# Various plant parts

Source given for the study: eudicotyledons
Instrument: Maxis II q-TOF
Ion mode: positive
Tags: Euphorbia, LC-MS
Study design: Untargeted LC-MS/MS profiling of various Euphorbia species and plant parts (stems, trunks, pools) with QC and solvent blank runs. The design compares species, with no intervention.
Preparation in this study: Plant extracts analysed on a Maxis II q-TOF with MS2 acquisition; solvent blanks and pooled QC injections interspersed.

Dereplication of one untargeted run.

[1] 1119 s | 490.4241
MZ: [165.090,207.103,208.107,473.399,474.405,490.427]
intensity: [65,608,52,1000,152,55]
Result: The ion is C31H56NO3+.
Peak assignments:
  490.427 C31H56NO3+ precursor
  474.405 C31H54O3+•
  473.399 C31H53O3+ loss of NH3
  165.090 C10H13O2+

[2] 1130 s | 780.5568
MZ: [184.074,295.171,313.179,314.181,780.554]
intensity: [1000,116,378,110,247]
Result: PC 36:5, C44H78NO8P, [M+H]+; phosphatidylcholine by its class-specific fragments.
Peak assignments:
  780.554 C44H79NO8P+ precursor
  313.179 C20H25O3+
  184.074 C12H10NO+

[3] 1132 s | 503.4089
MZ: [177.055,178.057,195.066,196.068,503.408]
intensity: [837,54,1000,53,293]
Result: The ion is C32H55O4+. Class: Cinnamic acids and derivatives.
Peak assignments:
  503.408 C32H55O4+ precursor
  195.066 C10H11O4+
  177.055 C10H9O3+

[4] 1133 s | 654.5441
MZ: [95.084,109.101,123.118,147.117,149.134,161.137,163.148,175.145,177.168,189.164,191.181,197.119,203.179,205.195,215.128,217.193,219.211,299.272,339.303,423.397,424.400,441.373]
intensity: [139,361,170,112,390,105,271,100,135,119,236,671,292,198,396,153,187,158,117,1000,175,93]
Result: The ion is C42H72NO4+.
Peak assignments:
  441.373 C30H49O2+
  423.397 C31H51+
  339.303 C25H39+
  299.272 C22H35+
  219.211 C16H27+
  215.128 C11H19O4+
  205.195 C15H25+
  203.179 C15H23+
  197.119 C14H15N+•
  163.148 C12H19+
  109.101 C8H13+
  95.084 C7H11+

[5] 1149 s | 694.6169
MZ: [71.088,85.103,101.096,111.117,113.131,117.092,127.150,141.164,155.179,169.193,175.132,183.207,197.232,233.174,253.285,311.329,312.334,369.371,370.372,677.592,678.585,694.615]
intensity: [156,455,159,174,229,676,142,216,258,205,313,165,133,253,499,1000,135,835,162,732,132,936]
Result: Ion C39H84NO8+, likely [M+NH4]+ of C39H80O8; structure open.
Ranked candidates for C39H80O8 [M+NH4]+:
  CCCCCCCCCCCCCCCCCCOC(C)COC(C)COC(C)COC(C)COC(C)COC(C)COC(C)CO: 8%
  CCCCCCCCCCCCCCCCCCOCC(C)OCC(C)OCC(C)OCC(C)OCC(C)OCC(C)OCC(C)O (in silico): 7%
  not listed: 85%
Peak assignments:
  694.615 C39H84NO8+ precursor
  678.585 C38H80NO8+ loss of CH4
  677.592 C39H81O8+ loss of NH3
  369.371 C24H49O2+
  311.329 C21H43O+
  233.174 C12H25O4+
  175.132 C9H19O3+
  169.193 C12H25+
  155.179 C11H23+
  141.164 C10H21+
  113.131 C8H17+
  111.117 C8H15+
  101.096 C6H13O+

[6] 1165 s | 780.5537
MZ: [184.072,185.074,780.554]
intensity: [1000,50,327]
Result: Lipid: PC 36:5 (C44H78NO8P, [M+H]+).
Peak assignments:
  780.554 C44H79NO8P+ precursor
  184.072 C5H15NO4P+

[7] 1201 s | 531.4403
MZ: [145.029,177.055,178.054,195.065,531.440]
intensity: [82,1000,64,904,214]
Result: The ion is C34H59O4+.
Peak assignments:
  531.440 C34H59O4+ precursor
  195.065 C10H11O4+
  177.055 C10H9O3+
  145.029 C9H5O2+
